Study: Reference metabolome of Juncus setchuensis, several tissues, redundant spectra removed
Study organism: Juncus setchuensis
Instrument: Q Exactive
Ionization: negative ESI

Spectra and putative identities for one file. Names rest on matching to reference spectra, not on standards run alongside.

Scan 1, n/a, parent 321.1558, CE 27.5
>50%: m/z 59.014 [C2H3O2-]
<5%: m/z 321.157 [precursor]	261.135	205.036	125.025	101.025	96.961	85.030	71.014
Call: Likely formula C14H26O8 ([M-H]-, ion C14H25O8-). Estimated probability 0.70.

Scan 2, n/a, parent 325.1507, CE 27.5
>50%: m/z 59.014 [C2H3O2-]
20-50%: m/z 265.129 [C11H21O7- (C2H4O2 lost)]
5-20%: m/z 161.046 [C6H9O5- (C7H16O4 lost)]	134.048	101.024 [C4H5O3-]	71.014 [C3H3O2-]
<5%: m/z 113.025 [C5H5O3-]	89.025 [C3H5O3-]	85.030	73.029	70.954
Call: Composition C13H25O9-; not identified further. Estimated probability 1.00.

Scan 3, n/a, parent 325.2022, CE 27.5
>50%: m/z 307.192 [C18H27O4- (H2O lost)]	125.097 [C8H13O-]
20-50%: m/z 137.097 [C9H13O- (C9H16O4 lost)]
5-20%: m/z 325.203 [precursor]	308.195	289.181 [C18H25O3- (2 H2O lost)]	209.119 [C12H17O3- (C6H12O2 lost)]	171.103 [C9H15O3- (C9H14O2 lost)]	155.108 [C9H15O2- (C9H14O3 lost)]	153.092 [C9H13O2- (C9H16O3 lost)]	123.082 [C8H11O-]	97.066 [C6H9O-]	84.022	80.027
Call: Likely formula C18H30O5 ([M-H]-, ion C18H29O5-). Estimated probability 0.98.

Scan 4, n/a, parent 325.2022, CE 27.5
>50%: m/z 307.192 [C18H27O4- (H2O lost)]	125.097 [C8H13O-]
20-50%: m/z 137.097 [C9H13O- (C9H16O4 lost)]
5-20%: m/z 325.204 [precursor]	308.195	289.181 [C18H25O3- (2 H2O lost)]	215.129 [C11H19O4- (C7H10O lost)]	209.118 [C12H17O3- (C6H12O2 lost)]	155.108 [C9H15O2- (C9H14O3 lost)]	123.082 [C8H11O-]	97.066 [C6H9O-]	84.022	59.014 [C2H3O2-]
<5%: m/z 57.035 [C3H5O-]
Call: Likely formula C18H30O5 ([M-H]-, ion C18H29O5-). Estimated probability 0.97.

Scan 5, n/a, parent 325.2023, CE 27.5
>50%: m/z 201.114 [C10H17O4- (C8H12O lost)]	141.092 [C8H13O2- (C10H16O3 lost)]	125.097 [C8H13O-]
20-50%: m/z 325.202 [precursor]	307.192 [C18H27O4- (H2O lost)]	171.103 [C9H15O3- (C9H14O2 lost)]
5-20%: m/z 297.207 [C17H29O4- (CO lost)]	263.202 [C17H27O2- (CH2O3 lost)]	227.129 [C12H19O4- (C6H10O lost)]	187.098 [C9H15O4- (C9H14O lost)]	155.108 [C9H15O2- (C9H14O3 lost)]	123.082 [C8H11O-]	97.066 [C6H9O-]	59.014 [C2H3O2-]
Call: Likely formula C18H30O5 ([M-H]-, ion C18H29O5-). Estimated probability 0.99.

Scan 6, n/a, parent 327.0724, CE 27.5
>50%: m/z 85.030 [C4H5O2-]
20-50%: m/z 129.020 [C5H5O4- (C9H10O5 lost)]	111.009 [C5H3O3-]
5-20%: m/z 205.036 [C7H9O7- (C7H6O2 lost)]	121.030 [C7H5O2-]	101.025 [C4H5O3-]	83.014 [C4H3O2-]	71.014 [C3H3O2-]	57.035 [C3H5O-]
<5%: m/z 161.045	86.033	73.030	71.084	55.019 [C3H3O-]
Call: Likely formula C14H16O9 ([M-H]-, ion C14H15O9-). Estimated probability 0.99.

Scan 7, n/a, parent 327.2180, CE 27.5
>50%: m/z 327.218 [precursor]
20-50%: m/z 171.103 [C9H15O3- (C9H16O2 lost)]
5-20%: m/z 291.198 [C18H27O3- (2 H2O lost)]	201.113 [C10H17O4- (C8H14O lost)]	197.119 [C11H17O3- (C7H14O2 lost)]	185.118 [C10H17O3- (C8H14O2 lost)]	125.098 [C8H13O-]	121.030 [C7H5O2-]
<5%: m/z 227.130 [C12H19O4- (C6H12O lost)]	213.113 [C11H17O4- (C7H14O lost)]	155.108 [C9H15O2- (C9H16O3 lost)]	137.097 [C9H13O- (C9H18O4 lost)]	113.097 [C7H13O-]	99.082 [C6H11O-]
Call: Likely formula C18H32O5 ([M-H]-, ion C18H31O5-). Estimated probability 0.96.

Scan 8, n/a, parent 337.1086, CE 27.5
>50%: m/z 265.123 [C18H17O2- (C2O3 lost)]
20-50%: m/z 293.119 [C19H17O3- (CO2 lost)]	264.116 [C18H16O2-•]
5-20%: m/z 337.108 [precursor]	266.127	263.108 [C18H15O2- (C2H2O3 lost)]	250.100 [C17H14O2-•]	235.077 [C16H11O2- (C4H6O3 lost)]
<5%: m/z 294.121	249.093	59.014
Call: Likely formula C20H18O5 ([M-H]-, ion C20H17O5-). Estimated probability 0.98.

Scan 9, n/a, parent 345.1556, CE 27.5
>50%: m/z 345.155 [precursor]	89.025 [C3H5O3-]	71.014 [C3H3O2-]	59.014 [C2H3O2-]
20-50%: m/z 173.046 [C7H9O5- (C9H16O3 lost)]	161.025 [C9H5O3- (C7H20O5 lost)]	119.035 [C4H7O4-]	113.025 [C5H5O3-]	101.025 [C4H5O3-]	85.030 [C4H5O2-]
5-20%: m/z 165.092 [C10H13O2- (C6H12O6 lost)]	133.030 [C8H5O2-]	132.046	121.102 [C9H13-]
Call: Likely formula C16H26O8 ([M-H]-, ion C16H25O8-). Estimated probability 0.96.

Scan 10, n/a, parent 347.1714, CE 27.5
>50%: m/z 347.171 [precursor]	59.014 [C2H3O2-]
20-50%: m/z 101.025 [C4H5O3-]	96.960	85.030 [C4H5O2-]	71.014 [C3H3O2-]
5-20%: m/z 338.058	167.108 [C10H15O2- (C6H12O6 lost)]	161.046 [C6H9O5- (C10H18O3 lost)]	119.035 [C4H7O4-]	113.025 [C5H5O3-]	89.025 [C3H5O3-]	83.014 [C4H3O2-]	73.030 [C3H5O2-]
Call: Composition C16H27O8-; not identified further. Estimated probability 1.00.

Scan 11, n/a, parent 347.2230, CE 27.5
>50%: m/z 347.223 [precursor]
5-20%: m/z 111.045 [C6H7O2-]	83.050 [C5H7O-]
<5%: m/z 329.213 [C21H29O3- (H2O lost)]	139.040 [C7H7O3-]	136.053 [C8H8O2-•]	121.030 [C7H5O2-]	108.022 [C6H4O2-•]	85.030 [C4H5O2-]	81.035 [C5H5O-]	70.085	61.988	59.014 [C2H3O2-]	57.035 [C3H5O-]
Call: Composition C21H31O4-; not identified further. Estimated probability 1.00.

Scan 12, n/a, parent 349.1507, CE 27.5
>50%: m/z 85.030 [C4H5O2-]
20-50%: m/z 205.036 [C7H9O7- (C8H16O2 lost)]	129.020 [C5H5O4-]	111.009 [C5H3O3-]
5-20%: m/z 252.064	143.108 [C8H15O2-]	101.025 [C4H5O3-]	83.014 [C4H3O2-]	71.014 [C3H3O2-]	57.035 [C3H5O-]
<5%: m/z 223.046	133.029	84.022	55.019 [C3H3O-]
Call: Likely formula C15H26O9 ([M-H]-, ion C15H25O9-). Estimated probability 0.99.

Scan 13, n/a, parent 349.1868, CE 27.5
>50%: m/z 89.025 [C3H5O3-]	71.014 [C3H3O2-]	59.014 [C2H3O2-]
20-50%: m/z 349.187 [precursor]	119.035 [C4H7O4-]	113.025 [C5H5O3-]	101.024 [C4H5O3-]	85.030 [C4H5O2-]
5-20%: m/z 187.134 [C10H19O3- (C6H10O5 lost)]	161.046 [C6H9O5- (C10H20O3 lost)]	95.014 [C5H3O2-]	73.030 [C3H5O2-]
<5%: m/z 99.009 [C4H3O3-]	72.993 [C2HO3-]
Call: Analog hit: 2-(6-hydroxy-2,6-dimethylocta-2,7-dienoxy)-6-(hydroxymethyl)oxane-3,4,5-triol | C=CC(C)(O)CCC=C(C)COC1OC(CO)C(O)C(O)C1O | [M-H]- | delta +18.0106 | +H2O. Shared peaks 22, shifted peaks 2. That gives C16H29O8-. Suggests water added: a hydrated form, or a less dehydrated ion of the same compound.

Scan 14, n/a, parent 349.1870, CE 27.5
>50%: m/z 89.025 [C3H5O3-]	71.014 [C3H3O2-]	59.014 [C2H3O2-]
20-50%: m/z 161.046 [C6H9O5- (C10H20O3 lost)]	119.035 [C4H7O4-]	113.025 [C5H5O3-]	101.025 [C4H5O3-]	85.030 [C4H5O2-]
5-20%: m/z 349.187 [precursor]	187.134 [C10H19O3- (C6H10O5 lost)]	95.014 [C5H3O2-]	83.014 [C4H3O2-]	73.030 [C3H5O2-]	72.993 [C2HO3-]
Call: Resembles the [M-H]- spectrum of 2-(6-hydroxy-2,6-dimethylocta-2,7-dienoxy)-6-(hydroxymethyl)oxane-3,4,5-triol (C=CC(C)(O)CCC=C(C)COC1OC(CO)C(O)C(O)C1O, m/z 331.1762); the precursor differs by +H2O. 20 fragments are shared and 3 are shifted. That gives C16H29O8-. Probably water added: a hydrated form, or a less dehydrated ion of the same compound; the site is not known.

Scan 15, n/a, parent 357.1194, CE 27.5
>50%: m/z 177.056 [C10H9O3- (C6H12O6 lost)]	162.032 [C9H6O3-•]
20-50%: m/z 71.014 [C3H3O2-]	59.014 [C2H3O2-]
5-20%: m/z 195.067 [C10H11O4- (C6H10O5 lost)]	178.059	119.035 [C4H7O4-]	113.025 [C5H5O3-]	101.025 [C4H5O3-]	89.025 [C3H5O3-]	85.030 [C4H5O2-]
<5%: m/z 163.038	72.993 [C2HO3-]	61.988
Call: Likely formula C16H22O9 ([M-H]-, ion C16H21O9-). Estimated probability 0.98.

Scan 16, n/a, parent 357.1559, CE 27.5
>50%: m/z 183.103 [C10H15O3- (C7H10O5 lost)]
5-20%: m/z 357.156 [precursor]	184.106	173.045 [C7H9O5- (C10H16O3 lost)]	155.035 [C7H7O4-]	139.113 [C9H15O-]	113.025 [C5H5O3-]	101.025 [C4H5O3-]	93.035 [C6H5O-]	89.025 [C3H5O3-]	71.014 [C3H3O2-]	69.035 [C4H5O-]	59.014 [C2H3O2-]	57.035 [C3H5O-]
Call: Composition C17H25O8-; not identified further. Estimated probability 1.00.

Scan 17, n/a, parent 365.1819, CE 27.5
>50%: m/z 365.182 [precursor]
20-50%: m/z 203.129 [C10H19O4- (C6H10O5 lost)]	59.014 [C2H3O2-]
5-20%: m/z 157.123 [C9H17O2-]	119.035 [C4H7O4-]	113.025 [C5H5O3-]	101.024 [C4H5O3-]	89.025 [C3H5O3-]	71.014 [C3H3O2-]
<5%: m/z 204.132	155.108 [C9H15O2-]	127.114 [C8H15O-]	85.030 [C4H5O2-]	71.050 [C4H7O-]
Call: Likely formula C16H30O9 ([M-H]-, ion C16H29O9-). Estimated probability 0.99.

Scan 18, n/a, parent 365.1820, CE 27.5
>50%: m/z 59.014 [C2H3O2-]
Call: Composition C16H29O9-; not identified further. Estimated probability 0.97.

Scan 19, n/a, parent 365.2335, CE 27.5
>50%: m/z 291.197 [C18H27O3- (C3H6O2 lost)]
20-50%: m/z 115.921	71.050 [C4H7O-]	59.014 [C2H3O2-]
5-20%: m/z 292.200	201.025	99.926	97.066 [C6H9O-]
<5%: m/z 235.171	219.139	207.139	96.960
Call: Composition C21H33O5-; not identified further. Estimated probability 1.00.

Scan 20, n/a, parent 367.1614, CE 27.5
>50%: m/z 59.014 [C2H3O2-]
5-20%: m/z 265.130 [C11H21O7- (C4H6O3 lost)]	193.051 [C10H9O4- (C5H18O6 lost)]	134.038 [C8H6O2-•]
<5%: m/z 207.066	191.056 [C7H11O6- (C8H16O4 lost)]	161.046	123.046 [C7H7O2-]	119.051	101.025	93.035	85.029	71.014 [C3H3O2-]	61.988
Call: Composition C15H27O10-; not identified further. Estimated probability 1.00.

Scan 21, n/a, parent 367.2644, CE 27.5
>50%: m/z 367.264 [precursor]	205.160 [C14H21O- (C11H14O lost)]	149.097 [C10H13O-]
5-20%: m/z 206.163
<5%: m/z 150.101	133.066
Call: Likely formula C25H36O2 ([M-H]-, ion C25H35O2-). Likely class: Benzene and substituted derivatives. Estimated probability 1.00.
Possible structures for C25H36O2 [M-H]- (probability): CC(C)(C)CC(C)(C)c1ccc(O)c(Cc2cc(C(C)(C)C)ccc2O)c1 (in silico), p=0.18; CC(C)(C)c1cc(Cc2cccc(C(C)(C)C)c2O)c(O)c(C(C)(C)C)c1, p=0.04; CC(C)(C)c1ccc(O)c(Cc2cc(C(C)(C)C)cc(C(C)(C)C)c2O)c1 (in silico), p=0.03; something else, p=0.75

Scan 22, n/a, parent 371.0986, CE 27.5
>50%: m/z 371.098 [precursor]	121.030 [C7H5O2-]
20-50%: m/z 249.062 [C9H13O8- (C7H6O2 lost)]	113.025 [C5H5O3-]	85.030 [C4H5O2-]	59.014 [C2H3O2-]
5-20%: m/z 99.009 [C4H3O3-]	95.014 [C5H3O2-]	89.025 [C3H5O3-]	87.009 [C3H3O3-]	75.009 [C2H3O3-]	72.993 [C2HO3-]	71.014 [C3H3O2-]
<5%: m/z 122.033
Call: C16H20O10, seen as [M-H]-. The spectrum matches 6-(3-benzoyloxy-2-hydroxypropoxy)-3,4,5-trihydroxyoxane-2-carboxylic acid, c1cccc(C(=O)OCC(O)COC2OC(C(=O)O)C(O)C(O)C2O)c1 (MSI level 2). Isomers are not excluded.

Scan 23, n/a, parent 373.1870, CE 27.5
>50%: m/z 59.014 [C2H3O2-]
20-50%: m/z 173.046 [C7H9O5-]
5-20%: m/z 199.098 [C10H15O4- (C8H14O4 lost)]	155.108 [C9H15O2-]	93.035 [C6H5O-]	71.014 [C3H3O2-]
<5%: m/z 155.035	113.025	101.025	89.024	73.030
Call: Likely formula C18H30O8 ([M-H]-, ion C18H29O8-). Estimated probability 0.80.

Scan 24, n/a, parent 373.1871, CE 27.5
>50%: m/z 173.046 [C7H9O5-]
20-50%: m/z 93.035 [C6H5O-]	59.014 [C2H3O2-]
5-20%: m/z 373.185 [precursor]	285.040	199.134 [C11H19O3- (C7H10O5 lost)]	137.025 [C7H5O3-]	71.014 [C3H3O2-]
<5%: m/z 174.049	155.035 [C7H7O4-]	111.046 [C6H7O2-]	101.025	89.025	67.019 [C4H3O-]
Call: Level 4: C18H29O8-.

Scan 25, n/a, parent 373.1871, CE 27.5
>50%: m/z 59.014 [C2H3O2-]
<5%: m/z 113.025	101.025	71.014 [C3H3O2-]
Call: Likely formula C18H30O8 ([M-H]-, ion C18H29O8-). Estimated probability 0.96.

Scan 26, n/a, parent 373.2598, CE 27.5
>50%: m/z 373.259 [precursor]
20-50%: m/z 199.134 [C11H19O3- (C9H18O3 lost)]	85.030 [C4H5O2-]
5-20%: m/z 239.165 [C14H23O3- (C6H14O3 lost)]	205.036	129.020 [C5H5O4-]	111.009 [C5H3O3-]	97.066 [C6H9O-]	59.014 [C2H3O2-]	57.035 [C3H5O-]
<5%: m/z 223.046	200.137	83.014 [C4H3O2-]	71.014 [C3H3O2-]
Call: Likely formula C20H38O6 ([M-H]-, ion C20H37O6-). Estimated probability 0.97.

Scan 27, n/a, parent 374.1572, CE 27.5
>50%: m/z 128.036 [C5H6NO3-]
20-50%: m/z 116.072 [C5H10NO2-]
5-20%: m/z 374.157 [precursor]	356.147 [C15H22N3O7- (H2O lost)]	245.114 [C10H17N2O5- (C5H7NO3 lost)]	227.104 [C10H15N2O4- (C5H9NO4 lost)]
<5%: m/z 338.135	239.067	209.094	183.114 [C9H15N2O2- (C6H9NO6 lost)]	129.039	84.046	82.030	59.014
Call: Likely formula C15H25N3O8 ([M-H]-, ion C15H24N3O8-). Estimated probability 0.99.

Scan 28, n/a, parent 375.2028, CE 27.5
>50%: m/z 59.014 [C2H3O2-]
5-20%: m/z 375.201 [precursor]	193.051 [C10H9O4- (C8H22O4 lost)]	191.056 [C7H11O6- (C11H20O2 lost)]	179.035 [C9H7O4- (C9H24O4 lost)]	178.027	177.056 [C10H9O3- (C8H22O5 lost)]	176.041	173.046 [C7H9O5-]	161.025 [C9H5O3-]	138.032	108.022	71.014 [C3H3O2-]
<5%: m/z 135.046 [C8H7O2-]
Call: Composition C18H31O8-; not identified further. Estimated probability 0.94.

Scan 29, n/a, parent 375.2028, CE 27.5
>50%: m/z 375.203 [precursor]
20-50%: m/z 89.025 [C3H5O3-]	71.014 [C3H3O2-]	59.014 [C2H3O2-]
5-20%: m/z 195.139 [C12H19O2- (C6H12O6 lost)]	119.035 [C4H7O4-]	113.025 [C5H5O3-]	101.025 [C4H5O3-]	85.030 [C4H5O2-]
<5%: m/z 213.149 [C12H21O3- (C6H10O5 lost)]	95.014 [C5H3O2-]	83.014 [C4H3O2-]	72.993 [C2HO3-]	58.006
Call: Likely formula C18H32O8 ([M-H]-, ion C18H31O8-). Estimated probability 0.99.
Possible structures for C18H32O8 [M-H]- (probability): O=C(O)CCCCCCCC=CCCOC1OC(CO)C(O)C(O)C1O, p=0.25; something else, p=0.75

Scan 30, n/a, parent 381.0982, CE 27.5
>50%: m/z 381.098 [precursor]
20-50%: m/z 337.072 [C19H13O6- (C2H4O lost)]	151.004
5-20%: m/z 323.056	309.041 [C17H9O6- (C4H8O lost)]	229.087 [C14H13O3- (C7H4O4 lost)]	224.048 [C14H8O3-•]	172.053 [C11H8O2-•]	161.024 [C9H5O3-]	125.025 [C6H5O3-]	107.014	65.003 [C4HO-]
<5%: m/z 334.048 [C19H10O6-•]	83.014 [C4H3O2-]
Call: Composition C21H17O7-; not identified further. Estimated probability 1.00.

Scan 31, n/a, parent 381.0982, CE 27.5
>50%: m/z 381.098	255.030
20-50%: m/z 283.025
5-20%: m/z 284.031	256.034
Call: Composition C21H17O7-; not identified further. Likely class: Flavonoids. Estimated probability 0.98.

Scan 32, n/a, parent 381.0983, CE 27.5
>50%: m/z 381.098 [precursor]	353.103 [C20H17O6- (CO lost)]
5-20%: m/z 354.107	337.073 [C19H13O6- (C2H4O lost)]	324.064 [C18H12O6-•]	323.056 [C18H11O6- (C3H6O lost)]	298.048 [C16H10O6-•]	201.092 [C13H13O2- (C8H4O5 lost)]	151.004
<5%: m/z 309.040 [C17H9O6- (C4H8O lost)]	284.032	283.025	255.030	107.014
Call: Composition C21H17O7-; not identified further. Estimated probability 0.99.

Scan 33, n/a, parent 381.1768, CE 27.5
>50%: m/z 381.177 [precursor]
20-50%: m/z 201.113 [C10H17O4- (C6H12O6 lost)]	177.019 [C9H5O4-]	71.014 [C3H3O2-]	59.014 [C2H3O2-]
5-20%: m/z 363.166 [C16H27O9- (H2O lost)]	155.108 [C9H15O2-]	137.097 [C9H13O-]	129.092 [C7H13O2-]	113.025 [C5H5O3-]	101.025 [C4H5O3-]	89.025 [C3H5O3-]	85.030 [C4H5O2-]	72.993 [C2HO3-]
Call: Composition C16H29O10-; not identified further. Estimated probability 1.00.
